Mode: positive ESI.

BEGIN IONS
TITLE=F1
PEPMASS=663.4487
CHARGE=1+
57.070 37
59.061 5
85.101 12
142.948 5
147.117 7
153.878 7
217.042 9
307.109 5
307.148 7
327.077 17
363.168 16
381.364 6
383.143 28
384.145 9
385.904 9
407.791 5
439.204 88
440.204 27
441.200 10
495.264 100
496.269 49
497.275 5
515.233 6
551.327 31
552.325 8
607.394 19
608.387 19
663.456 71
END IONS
Likely formula C42H63O4P ([M+H]+, ion C42H64O4P+). tR 23.1 min.
Fragment ions: m/z 57.070 C4H9+ | m/z 85.101 C6H13+ | m/z 147.117 C11H15+ | m/z 307.148 C24H19+ | m/z 363.168 C20H28O4P+ | m/z 439.204 C26H32O4P+ | m/z 495.264 C30H40O4P+ | m/z 551.327 C34H48O4P+ | m/z 663.456 precursor
Chance of each structure for C42H63O4P [M+H]+: Tris(2,4-di-tert-butylphenyl)phosphate, CC(C)(C)c1ccc(OP(=O)(Oc2ccc(C(C)(C)C)cc2C(C)(C)C)Oc2ccc(C(C)(C)C)cc2C(C)(C)C)c(C(C)(C)C)c1: 0.25 | tris(2,6-ditert-butylphenyl) phosphate, CC(C)(C)c1cccc(C(C)(C)C)c1OP(=O)(Oc1c(C(C)(C)C)cccc1C(C)(C)C)Oc1c(C(C)(C)C)cccc1C(C)(C)C: 0.08 | tris(3,5-ditert-butylphenyl) phosphate, CC(C)(C)c1cc(OP(=O)(Oc2cc(C(C)(C)C)cc(C(C)(C)C)c2)Oc2cc(C(C)(C)C)cc(C(C)(C)C)c2)cc(C(C)(C)C)c1: 0.08 | tris(2,3-ditert-butylphenyl) phosphate, CC(C)(C)c1cccc(OP(=O)(Oc2cccc(C(C)(C)C)c2C(C)(C)C)Oc2cccc(C(C)(C)C)c2C(C)(C)C)c1C(C)(C)C: 0.05 | tris(3,4-ditert-butylphenyl) phosphate, CC(C)(C)c1ccc(OP(=O)(Oc2ccc(C(C)(C)C)c(C(C)(C)C)c2)Oc2ccc(C(C)(C)C)c(C(C)(C)C)c2)cc1C(C)(C)C: 0.04 | something else: 0.50

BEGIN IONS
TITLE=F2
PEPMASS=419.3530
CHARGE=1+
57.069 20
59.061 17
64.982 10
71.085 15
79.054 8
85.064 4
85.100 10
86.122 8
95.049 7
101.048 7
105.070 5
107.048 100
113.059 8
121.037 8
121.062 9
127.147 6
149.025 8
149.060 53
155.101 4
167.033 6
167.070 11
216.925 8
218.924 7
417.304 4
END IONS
Likely formula C27H46O3 ([M+H]+, ion C27H47O3+). tR 23.2 min.
Fragment ions: m/z 57.069 C4H9+ | m/z 71.085 C5H11+ | m/z 79.054 C6H7+ | m/z 85.064 C5H9O+ | m/z 85.100 C6H13+ | m/z 95.049 C6H7O+ | m/z 105.070 C8H9+ | m/z 107.048 C7H7O+ | m/z 113.059 C6H9O2+ | m/z 127.147 C9H19+ | m/z 149.060 C9H9O2+ | m/z 167.070 C9H11O3+
Chance of each structure for C27H46O3 [M+H]+: octadecyl 3-(4-hydroxyphenyl)propanoate, CCCCCCCCCCCCCCCCCCOC(=O)CCc1ccc(O)cc1: 0.34 | 3-(4-octadecoxyphenyl)propanoic acid, CCCCCCCCCCCCCCCCCCOc1ccc(CCC(=O)O)cc1: 0.04 | something else: 0.62

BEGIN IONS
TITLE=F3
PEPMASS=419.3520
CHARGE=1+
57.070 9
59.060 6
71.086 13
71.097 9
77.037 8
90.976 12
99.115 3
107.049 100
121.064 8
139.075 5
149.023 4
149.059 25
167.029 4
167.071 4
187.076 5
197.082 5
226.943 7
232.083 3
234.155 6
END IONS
Likely formula C27H46O3 ([M+H]+, ion C27H47O3+). tR 23.4 min.
Fragment ions: m/z 57.070 C4H9+ | m/z 71.086 C5H11+ | m/z 77.037 C6H5+ | m/z 107.049 C7H7O+ | m/z 121.064 C8H9O+ | m/z 139.075 C8H11O2+ | m/z 149.059 C9H9O2+
Chance of each structure for C27H46O3 [M+H]+: octadecyl 3-(4-hydroxyphenyl)propanoate, CCCCCCCCCCCCCCCCCCOC(=O)CCc1ccc(O)cc1: 0.34 | 3-(4-octadecoxyphenyl)propanoic acid, CCCCCCCCCCCCCCCCCCOc1ccc(CCC(=O)O)cc1: 0.04 | something else: 0.62

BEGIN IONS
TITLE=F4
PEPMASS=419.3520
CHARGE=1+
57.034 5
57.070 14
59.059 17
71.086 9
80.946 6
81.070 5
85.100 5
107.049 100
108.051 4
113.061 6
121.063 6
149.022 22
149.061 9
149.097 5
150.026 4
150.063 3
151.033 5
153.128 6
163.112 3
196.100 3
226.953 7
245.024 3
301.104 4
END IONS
Likely formula C27H46O3 ([M+H]+, ion C27H47O3+). Class: Fatty Acyls. tR 23.8 min.
Fragment ions: m/z 57.034 C3H5O+ | m/z 57.070 C4H9+ | m/z 71.086 C5H11+ | m/z 81.070 C6H9+ | m/z 85.100 C6H13+ | m/z 107.049 C7H7O+ | m/z 149.097 C10H13O+ | m/z 153.128 C10H17O+
Chance of each structure for C27H46O3 [M+H]+: octadecyl 3-(4-hydroxyphenyl)propanoate, CCCCCCCCCCCCCCCCCCOC(=O)CCc1ccc(O)cc1: 0.16 | something else: 0.84

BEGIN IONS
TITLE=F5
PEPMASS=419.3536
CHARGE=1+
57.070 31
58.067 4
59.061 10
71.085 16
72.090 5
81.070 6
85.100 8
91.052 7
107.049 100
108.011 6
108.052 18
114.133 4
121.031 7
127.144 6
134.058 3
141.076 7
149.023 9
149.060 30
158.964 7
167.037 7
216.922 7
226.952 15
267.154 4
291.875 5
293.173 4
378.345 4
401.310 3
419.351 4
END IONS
Likely formula C27H46O3 ([M+H]+, ion C27H47O3+). Class: Fatty Acyls. tR 23.9 min.
Fragment ions: m/z 57.070 C4H9+ | m/z 71.085 C5H11+ | m/z 81.070 C6H9+ | m/z 85.100 C6H13+ | m/z 107.049 C7H7O+ | m/z 149.060 C9H9O2+ | m/z 419.351 precursor
Chance of each structure for C27H46O3 [M+H]+: octadecyl 3-(4-hydroxyphenyl)propanoate, CCCCCCCCCCCCCCCCCCOC(=O)CCc1ccc(O)cc1: 0.16 | something else: 0.84

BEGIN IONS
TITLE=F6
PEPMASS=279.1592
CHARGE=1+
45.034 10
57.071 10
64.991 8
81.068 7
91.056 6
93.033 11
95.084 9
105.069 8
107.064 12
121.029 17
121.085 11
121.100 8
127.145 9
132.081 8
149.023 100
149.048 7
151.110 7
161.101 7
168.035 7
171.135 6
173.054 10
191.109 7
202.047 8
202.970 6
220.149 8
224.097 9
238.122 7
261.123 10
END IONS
Likely formula C16H22O4 ([M+H]+, ion C16H23O4+). tR 23.9 min.
Fragment ions: m/z 45.034 C2H5O+ | m/z 57.071 C4H9+ | m/z 93.033 C6H5O+ | m/z 95.084 C7H11+ | m/z 105.069 C8H9+ | m/z 121.029 C7H5O2+ | m/z 121.085 C5H13O3+ | m/z 121.100 C9H13+ | m/z 149.023 C8H5O3+ | m/z 151.110 C10H15O+
Chance of each structure for C16H22O4 [M+H]+: Octyl hydrogen phthalate, CCCCCCCCOC(=O)c1ccccc1C(=O)O: 0.14 | Dibutyl phthalate, CCCCOC(=O)c1ccccc1C(=O)OCCCC: 0.07 | Diisobutyl phthalate, CC(C)COC(=O)c1ccccc1C(=O)OCC(C)C: 0.05 | something else: 0.74

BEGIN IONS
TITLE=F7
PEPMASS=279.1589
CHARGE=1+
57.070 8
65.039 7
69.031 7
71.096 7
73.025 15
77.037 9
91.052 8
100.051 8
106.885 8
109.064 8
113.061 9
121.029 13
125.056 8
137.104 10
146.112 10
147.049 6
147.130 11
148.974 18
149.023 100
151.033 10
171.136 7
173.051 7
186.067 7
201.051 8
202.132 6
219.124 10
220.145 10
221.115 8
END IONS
Likely formula C16H22O4 ([M+H]+, ion C16H23O4+). Class: Benzene and substituted derivatives. tR 24.0 min.
Fragment ions: m/z 57.070 C4H9+ | m/z 65.039 C5H5+ | m/z 109.064 C7H9O+ | m/z 121.029 C7H5O2+ | m/z 149.023 C8H5O3+ | m/z 221.115 C13H17O3+ (C3H6O lost)
Chance of each structure for C16H22O4 [M+H]+: Octyl hydrogen phthalate, CCCCCCCCOC(=O)c1ccccc1C(=O)O: 0.25 | Dibutyl phthalate, CCCCOC(=O)c1ccccc1C(=O)OCCCC: 0.05 | Diisobutyl phthalate, CC(C)COC(=O)c1ccccc1C(=O)OCC(C)C: 0.05 | something else: 0.65

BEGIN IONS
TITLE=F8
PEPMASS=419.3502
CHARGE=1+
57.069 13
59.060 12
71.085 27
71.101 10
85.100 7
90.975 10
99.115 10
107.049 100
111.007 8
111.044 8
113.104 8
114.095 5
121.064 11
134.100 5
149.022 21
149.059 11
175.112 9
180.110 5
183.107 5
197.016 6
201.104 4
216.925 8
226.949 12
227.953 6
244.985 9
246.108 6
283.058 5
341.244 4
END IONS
Likely formula C27H46O3 ([M+H]+, ion C27H47O3+). tR 24.1 min.
Fragment ions: m/z 57.069 C4H9+ | m/z 71.085 C5H11+ | m/z 85.100 C6H13+ | m/z 99.115 C7H15+ | m/z 107.049 C7H7O+ | m/z 111.007 C5H3O3+ | m/z 111.044 C6H7O2+ | m/z 121.064 C8H9O+ | m/z 149.059 C9H9O2+ | m/z 175.112 C12H15O+
Chance of each structure for C27H46O3 [M+H]+: octadecyl 3-(4-hydroxyphenyl)propanoate, CCCCCCCCCCCCCCCCCCOC(=O)CCc1ccc(O)cc1: 0.34 | 3-(4-octadecoxyphenyl)propanoic acid, CCCCCCCCCCCCCCCCCCOc1ccc(CCC(=O)O)cc1: 0.04 | something else: 0.62

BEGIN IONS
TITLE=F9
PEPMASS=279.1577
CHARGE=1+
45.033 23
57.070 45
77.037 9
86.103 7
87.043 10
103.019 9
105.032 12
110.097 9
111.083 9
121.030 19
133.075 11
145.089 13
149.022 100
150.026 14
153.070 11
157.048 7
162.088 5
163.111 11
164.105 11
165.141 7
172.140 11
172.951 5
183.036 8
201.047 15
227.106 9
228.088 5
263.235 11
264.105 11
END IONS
Likely formula C16H22O4 ([M+H]+, ion C16H23O4+). Class: Benzene and substituted derivatives. tR 24.1 min.
Fragment ions: m/z 45.033 C2H5O+ | m/z 57.070 C4H9+ | m/z 77.037 C6H5+ | m/z 87.043 C4H7O2+ | m/z 105.032 C7H5O+ | m/z 149.022 C8H5O3+ | m/z 153.070 C12H9+ | m/z 157.048 C7H9O4+ | m/z 163.111 C11H15O+ | m/z 227.106 C15H15O2+ (CH8O2 lost)
Chance of each structure for C16H22O4 [M+H]+: Dibutyl phthalate, CCCCOC(=O)c1ccccc1C(=O)OCCCC: 0.14 | O=C1CCC2(CC1)OOC1(O2)C2CC3CC(C2)CC1C3: 0.12 | Diisobutyl phthalate, CC(C)COC(=O)c1ccccc1C(=O)OCC(C)C: 0.06 | something else: 0.68

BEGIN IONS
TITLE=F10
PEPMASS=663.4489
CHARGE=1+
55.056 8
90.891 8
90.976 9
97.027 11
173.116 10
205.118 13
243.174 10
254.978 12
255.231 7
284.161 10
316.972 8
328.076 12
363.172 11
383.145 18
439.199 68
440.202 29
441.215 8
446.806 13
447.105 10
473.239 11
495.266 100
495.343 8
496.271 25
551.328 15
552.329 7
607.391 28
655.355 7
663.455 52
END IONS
Likely formula C42H63O4P ([M+H]+, ion C42H64O4P+). Class: Organic phosphoric acids and derivatives. tR 24.2 min.
Fragment ions: m/z 243.174 C17H23O+ | m/z 439.199 C26H32O4P+ | m/z 441.215 C26H34O4P+ | m/z 495.266 C30H40O4P+ | m/z 551.328 C34H48O4P+ | m/z 607.391 C38H56O4P+ (C4H8 lost) | m/z 663.455 precursor
Chance of each structure for C42H63O4P [M+H]+: Tris(2,4-di-tert-butylphenyl)phosphate, CC(C)(C)c1ccc(OP(=O)(Oc2ccc(C(C)(C)C)cc2C(C)(C)C)Oc2ccc(C(C)(C)C)cc2C(C)(C)C)c(C(C)(C)C)c1: 0.22 | CC(C)(C)c1cc(OP(=O)(Oc2ccc(C(C)(C)C)cc2C(C)(C)C)Oc2ccc(C(C)(C)C)cc2C(C)(C)C)cc(C(C)(C)C)c1: 0.05 | something else: 0.73

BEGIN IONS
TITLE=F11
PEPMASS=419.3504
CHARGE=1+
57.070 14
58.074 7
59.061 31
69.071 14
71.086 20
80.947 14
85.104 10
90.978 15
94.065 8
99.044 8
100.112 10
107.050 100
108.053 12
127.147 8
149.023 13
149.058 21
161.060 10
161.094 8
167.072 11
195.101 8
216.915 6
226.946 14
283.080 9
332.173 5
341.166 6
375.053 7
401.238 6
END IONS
Likely formula C27H46O3 ([M+H]+, ion C27H47O3+). tR 24.3 min.
Fragment ions: m/z 57.070 C4H9+ | m/z 69.071 C5H9+ | m/z 71.086 C5H11+ | m/z 99.044 C5H7O2+ | m/z 107.050 C7H7O+ | m/z 127.147 C9H19+ | m/z 149.058 C9H9O2+ | m/z 161.060 C10H9O2+ | m/z 195.101 C11H15O3+
Chance of each structure for C27H46O3 [M+H]+: octadecyl 3-(4-hydroxyphenyl)propanoate, CCCCCCCCCCCCCCCCCCOC(=O)CCc1ccc(O)cc1: 0.34 | 3-(4-octadecoxyphenyl)propanoic acid, CCCCCCCCCCCCCCCCCCOc1ccc(CCC(=O)O)cc1: 0.04 | something else: 0.62

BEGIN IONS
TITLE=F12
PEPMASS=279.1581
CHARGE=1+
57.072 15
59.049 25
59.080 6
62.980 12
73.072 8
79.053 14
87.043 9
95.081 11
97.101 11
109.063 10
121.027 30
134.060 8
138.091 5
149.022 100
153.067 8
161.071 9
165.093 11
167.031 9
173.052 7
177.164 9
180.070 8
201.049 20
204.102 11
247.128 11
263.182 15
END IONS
Likely formula C16H22O4 ([M+H]+, ion C16H23O4+). tR 24.3 min.
Fragment ions: m/z 59.049 C3H7O+ | m/z 79.053 C6H7+ | m/z 87.043 C4H7O2+ | m/z 97.101 C7H13+ | m/z 121.027 C7H5O2+ | m/z 149.022 C8H5O3+ | m/z 177.164 C13H21+

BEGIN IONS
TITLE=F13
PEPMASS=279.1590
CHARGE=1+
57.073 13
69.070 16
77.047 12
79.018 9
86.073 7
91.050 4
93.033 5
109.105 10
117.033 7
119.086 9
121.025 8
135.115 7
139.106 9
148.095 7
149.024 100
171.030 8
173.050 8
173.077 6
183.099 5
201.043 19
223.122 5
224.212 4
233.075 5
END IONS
Likely formula C16H22O4 ([M+H]+, ion C16H23O4+). Class: Benzene and substituted derivatives. tR 24.6 min.
Fragment ions: m/z 69.070 C5H9+ | m/z 79.018 C5H3O+ | m/z 93.033 C6H5O+ | m/z 117.033 C8H5O+ | m/z 119.086 C9H11+ | m/z 135.115 C10H15+ | m/z 149.024 C8H5O3+
Chance of each structure for C16H22O4 [M+H]+: Octyl hydrogen phthalate, CCCCCCCCOC(=O)c1ccccc1C(=O)O: 0.28 | Diisobutyl phthalate, CC(C)COC(=O)c1ccccc1C(=O)OCC(C)C: 0.07 | Dibutyl phthalate, CCCCOC(=O)c1ccccc1C(=O)OCCCC: 0.04 | Butyl isobutyl phthalate, CCCCOC(=O)c1ccccc1C(=O)OCC(C)C: 0.03 | something else: 0.58

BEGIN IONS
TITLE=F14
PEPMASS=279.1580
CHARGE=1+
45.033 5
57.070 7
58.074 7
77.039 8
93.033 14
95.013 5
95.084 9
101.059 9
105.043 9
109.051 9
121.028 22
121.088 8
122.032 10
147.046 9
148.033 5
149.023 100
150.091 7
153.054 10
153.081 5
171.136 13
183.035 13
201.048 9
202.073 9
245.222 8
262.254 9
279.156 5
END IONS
Likely formula C16H22O4 ([M+H]+, ion C16H23O4+). Class: Benzene and substituted derivatives. tR 24.6 min.
Fragment ions: m/z 45.033 C2H5O+ | m/z 57.070 C4H9+ | m/z 77.039 C6H5+ | m/z 93.033 C6H5O+ | m/z 95.013 C5H3O2+ | m/z 95.084 C7H11+ | m/z 101.059 C5H9O2+ | m/z 121.028 C7H5O2+ | m/z 149.023 C8H5O3+ | m/z 153.054 C8H9O3+ | m/z 279.156 precursor
Chance of each structure for C16H22O4 [M+H]+: Octyl hydrogen phthalate, CCCCCCCCOC(=O)c1ccccc1C(=O)O: 0.25 | Diisobutyl phthalate, CC(C)COC(=O)c1ccccc1C(=O)OCC(C)C: 0.04 | something else: 0.71

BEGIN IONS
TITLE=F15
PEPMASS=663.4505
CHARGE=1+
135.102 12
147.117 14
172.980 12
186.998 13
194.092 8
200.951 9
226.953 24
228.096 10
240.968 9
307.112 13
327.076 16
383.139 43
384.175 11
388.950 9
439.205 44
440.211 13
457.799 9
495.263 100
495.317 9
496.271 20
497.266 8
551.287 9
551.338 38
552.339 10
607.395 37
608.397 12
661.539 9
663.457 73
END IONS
Likely formula C42H63O4P ([M+H]+, ion C42H64O4P+). Class: Organic phosphoric acids and derivatives. tR 24.6 min.
Fragment ions: m/z 147.117 C11H15+ | m/z 307.112 C23H15O+ | m/z 327.076 C18H16O4P+ | m/z 383.139 C22H24O4P+ | m/z 439.205 C26H32O4P+ | m/z 495.263 C30H40O4P+ | m/z 496.271 C30H41O4P+• | m/z 663.457 precursor
Chance of each structure for C42H63O4P [M+H]+: Tris(2,4-di-tert-butylphenyl)phosphate, CC(C)(C)c1ccc(OP(=O)(Oc2ccc(C(C)(C)C)cc2C(C)(C)C)Oc2ccc(C(C)(C)C)cc2C(C)(C)C)c(C(C)(C)C)c1: 0.14 | tris(2,3-ditert-butylphenyl) phosphate, CC(C)(C)c1cccc(OP(=O)(Oc2cccc(C(C)(C)C)c2C(C)(C)C)Oc2cccc(C(C)(C)C)c2C(C)(C)C)c1C(C)(C)C: 0.04 | tris(2,5-ditert-butylphenyl) phosphate, CC(C)(C)c1ccc(C(C)(C)C)c(OP(=O)(Oc2cc(C(C)(C)C)ccc2C(C)(C)C)Oc2cc(C(C)(C)C)ccc2C(C)(C)C)c1: 0.04 | tris(2,6-ditert-butylphenyl) phosphate, CC(C)(C)c1cccc(C(C)(C)C)c1OP(=O)(Oc1c(C(C)(C)C)cccc1C(C)(C)C)Oc1c(C(C)(C)C)cccc1C(C)(C)C: 0.03 | something else: 0.75

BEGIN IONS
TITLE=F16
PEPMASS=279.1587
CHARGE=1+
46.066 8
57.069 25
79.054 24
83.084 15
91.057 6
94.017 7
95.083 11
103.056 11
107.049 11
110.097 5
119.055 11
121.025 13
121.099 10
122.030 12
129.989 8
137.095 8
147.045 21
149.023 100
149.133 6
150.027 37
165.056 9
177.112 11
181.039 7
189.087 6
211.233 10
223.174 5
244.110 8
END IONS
Likely formula C16H22O4 ([M+H]+, ion C16H23O4+). Class: Benzene and substituted derivatives. tR 24.7 min.
Fragment ions: m/z 57.069 C4H9+ | m/z 79.054 C6H7+ | m/z 107.049 C7H7O+ | m/z 137.095 C9H13O+ | m/z 149.023 C8H5O3+ | m/z 149.133 C11H17+
Chance of each structure for C16H22O4 [M+H]+: Dibutyl phthalate, CCCCOC(=O)c1ccccc1C(=O)OCCCC: 0.20 | Diisobutyl phthalate, CC(C)COC(=O)c1ccccc1C(=O)OCC(C)C: 0.05 | Octyl hydrogen phthalate, CCCCCCCCOC(=O)c1ccccc1C(=O)O: 0.03 | Butyl isobutyl phthalate, CCCCOC(=O)c1ccccc1C(=O)OCC(C)C: 0.03 | something else: 0.69

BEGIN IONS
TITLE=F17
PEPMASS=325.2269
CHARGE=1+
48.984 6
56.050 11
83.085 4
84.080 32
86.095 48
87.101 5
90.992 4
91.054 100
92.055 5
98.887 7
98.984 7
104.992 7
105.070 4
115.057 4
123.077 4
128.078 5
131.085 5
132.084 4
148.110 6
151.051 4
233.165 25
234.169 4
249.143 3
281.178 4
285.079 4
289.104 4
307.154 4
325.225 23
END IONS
[M]+ of C21H29N2O. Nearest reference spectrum Denatonium, CC[N+](CC)(CC(=O)Nc1c(C)cccc1C)Cc1ccccc1; the fit is partial, so an isomer is as likely. tR 24.7 min.
Fragment ions: m/z 56.050 C3H6N+ | m/z 84.080 C5H10N+ | m/z 86.095 C5H12N+ | m/z 91.054 C7H7+ | m/z 233.165 C14H21N2O+ (C7H8 lost) | m/z 325.225 precursor

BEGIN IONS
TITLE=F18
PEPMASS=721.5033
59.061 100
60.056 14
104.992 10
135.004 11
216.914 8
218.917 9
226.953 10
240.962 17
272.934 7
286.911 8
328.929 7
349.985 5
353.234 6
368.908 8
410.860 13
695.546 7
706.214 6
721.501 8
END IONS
No annotation. tR 24.7 min.

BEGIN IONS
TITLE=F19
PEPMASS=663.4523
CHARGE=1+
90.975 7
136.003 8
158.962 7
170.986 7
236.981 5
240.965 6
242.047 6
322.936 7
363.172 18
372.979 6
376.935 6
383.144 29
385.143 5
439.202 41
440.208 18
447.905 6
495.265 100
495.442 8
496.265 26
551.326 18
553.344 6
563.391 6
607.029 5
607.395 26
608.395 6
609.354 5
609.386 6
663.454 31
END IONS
Likely formula C42H63O4P ([M+H]+, ion C42H64O4P+). Class: Organic phosphoric acids and derivatives. tR 24.9 min.
Fragment ions: m/z 439.202 C26H32O4P+ | m/z 495.265 C30H40O4P+ | m/z 551.326 C34H48O4P+ | m/z 553.344 C34H50O4P+ | m/z 663.454 precursor
Chance of each structure for C42H63O4P [M+H]+: Tris(2,4-di-tert-butylphenyl)phosphate, CC(C)(C)c1ccc(OP(=O)(Oc2ccc(C(C)(C)C)cc2C(C)(C)C)Oc2ccc(C(C)(C)C)cc2C(C)(C)C)c(C(C)(C)C)c1: 0.33 | CC(C)(C)c1cc(OP(=O)(Oc2ccc(C(C)(C)C)cc2C(C)(C)C)Oc2ccc(C(C)(C)C)cc2C(C)(C)C)cc(C(C)(C)C)c1: 0.06 | tris(2,3-ditert-butylphenyl) phosphate, CC(C)(C)c1cccc(OP(=O)(Oc2cccc(C(C)(C)C)c2C(C)(C)C)Oc2cccc(C(C)(C)C)c2C(C)(C)C)c1C(C)(C)C: 0.05 | tris(2,5-ditert-butylphenyl) phosphate, CC(C)(C)c1ccc(C(C)(C)C)c(OP(=O)(Oc2cc(C(C)(C)C)ccc2C(C)(C)C)Oc2cc(C(C)(C)C)ccc2C(C)(C)C)c1: 0.05 | tris(2,6-ditert-butylphenyl) phosphate, CC(C)(C)c1cccc(C(C)(C)C)c1OP(=O)(Oc1c(C(C)(C)C)cccc1C(C)(C)C)Oc1c(C(C)(C)C)cccc1C(C)(C)C: 0.04 | something else: 0.47

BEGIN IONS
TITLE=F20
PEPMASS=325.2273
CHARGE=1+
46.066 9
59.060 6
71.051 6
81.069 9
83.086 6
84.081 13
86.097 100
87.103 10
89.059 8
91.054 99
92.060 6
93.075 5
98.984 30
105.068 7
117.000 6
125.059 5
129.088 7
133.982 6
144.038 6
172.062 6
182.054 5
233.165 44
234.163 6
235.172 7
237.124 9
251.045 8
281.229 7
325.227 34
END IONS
Level 3: C21H29N2O | [M]+ | Denatonium or isomer | CC[N+](CC)(CC(=O)Nc1c(C)cccc1C)Cc1ccccc1. tR 25.1 min.
Fragment ions: m/z 84.081 C5H10N+ | m/z 86.097 C5H12N+ | m/z 91.054 C7H7+ | m/z 233.165 C14H21N2O+ (C7H8 lost) | m/z 325.227 precursor

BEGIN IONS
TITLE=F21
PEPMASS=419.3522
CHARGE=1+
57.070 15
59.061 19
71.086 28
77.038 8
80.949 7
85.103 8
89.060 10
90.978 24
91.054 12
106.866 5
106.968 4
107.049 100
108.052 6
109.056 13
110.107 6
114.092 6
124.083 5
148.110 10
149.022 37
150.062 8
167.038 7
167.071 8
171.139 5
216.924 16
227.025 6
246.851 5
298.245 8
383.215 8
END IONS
Likely formula C27H46O3 ([M+H]+, ion C27H47O3+). tR 25.2 min.
Fragment ions: m/z 57.070 C4H9+ | m/z 71.086 C5H11+ | m/z 77.038 C6H5+ | m/z 91.054 C7H7+ | m/z 107.049 C7H7O+
Chance of each structure for C27H46O3 [M+H]+: octadecyl 3-(4-hydroxyphenyl)propanoate, CCCCCCCCCCCCCCCCCCOC(=O)CCc1ccc(O)cc1: 0.33 | 3-(4-octadecoxyphenyl)propanoic acid, CCCCCCCCCCCCCCCCCCOc1ccc(CCC(=O)O)cc1: 0.04 | something else: 0.63

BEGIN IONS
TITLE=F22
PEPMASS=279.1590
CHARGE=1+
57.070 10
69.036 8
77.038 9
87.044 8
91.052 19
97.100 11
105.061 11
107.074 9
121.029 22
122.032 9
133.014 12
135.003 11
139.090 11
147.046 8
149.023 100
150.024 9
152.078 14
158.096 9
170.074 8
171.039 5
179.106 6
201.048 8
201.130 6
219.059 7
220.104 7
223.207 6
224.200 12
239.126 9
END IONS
Likely formula C16H22O4 ([M+H]+, ion C16H23O4+). Class: Benzene and substituted derivatives. tR 25.3 min.
Fragment ions: m/z 57.070 C4H9+ | m/z 77.038 C6H5+ | m/z 87.044 C4H7O2+ | m/z 97.100 C7H13+ | m/z 121.029 C7H5O2+ | m/z 149.023 C8H5O3+ | m/z 179.106 C11H15O2+ | m/z 239.126 C13H19O4+ (C3H4 lost)
Chance of each structure for C16H22O4 [M+H]+: Dibutyl phthalate, CCCCOC(=O)c1ccccc1C(=O)OCCCC: 0.26 | Diisobutyl phthalate, CC(C)COC(=O)c1ccccc1C(=O)OCC(C)C: 0.08 | Octyl hydrogen phthalate, CCCCCCCCOC(=O)c1ccccc1C(=O)O: 0.04 | something else: 0.62

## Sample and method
Species: Nepenthes x ventrata
MS platform: Bruker Daltonics maXis series
Treatment: untreated (no prey)
Extract: non-polar (MTBE)
Time: 72 h
Method: diluted 1:10 injection, positive mode
Material: pitcher tissue
Dataset: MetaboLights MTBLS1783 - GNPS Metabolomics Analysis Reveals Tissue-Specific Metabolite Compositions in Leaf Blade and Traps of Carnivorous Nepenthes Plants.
Tags: GNPS Metabolomics MetaboLights
